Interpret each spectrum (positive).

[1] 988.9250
• 136.9258  45
• 141.1221  18
• 181.1595  44 (C12H21O+)
• 289.0429  17
• 575.5048  27 (C37H67O4+)
• 603.5329  59 (C39H71O4+)
• 687.6256  41 (C45H83O4+)
• 689.6516  100
• 715.6306  23
• 988.9391  19
Interpretation: Level 3: TG 60:2 | C63H118O6 | [M+NH4]+. Observed at 718 s.

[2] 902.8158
• 261.2485  9
• 430.6922  12
• 575.5063  7
• 579.4744  6
• 601.5138  5
• 603.5370  100 (C39H71O4+)
• 605.6686  5
• 629.2982  5
• 883.8641  7
• 902.8089  5 (C57H108NO6+ precursor)
Interpretation: triacylglycerol; TG 54:3; C57H104O6; [M+NH4]+. Observed at 724 s.

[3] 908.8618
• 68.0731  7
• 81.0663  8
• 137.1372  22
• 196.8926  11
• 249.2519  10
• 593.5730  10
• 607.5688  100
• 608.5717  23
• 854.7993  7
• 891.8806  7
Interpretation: Level 3: TG 54:0 | C57H110O6 | [M+NH4]+. Observed at 726 s.

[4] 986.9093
• 44.0506  84
• 319.2615  23 (C21H35O2+)
• 339.2887  34 (C21H39O3+)
• 496.3864  30
• 601.5197  67 (C39H69O4+)
• 687.6298  74 (C45H83O4+)
• 688.6313  43
• 689.6278  100 (C44H83NO4+•)
• 713.9344  24
• 986.9063  25 (C63H120NO6+ precursor)
Interpretation: Composition C63H120NO6+; not identified further. Observed at 712 s.

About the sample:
Sample origin: Mus musculus
Preparation in this study: Plasma lipidomics by CSH column LC-QTOF (Agilent 6530B), positive mode, MS/MS of pooled samples.
Sample: material: plasma; health: diabetic; strain: NOD; method: CSH lipidomics, positive mode, MS/MS, Agilent 6530B QTOF
Study: Metabolomics Workbench ST000075 - GNPS - Combined Metabolomics and Lipidomics of Type 1 Diabetes (QTOF)
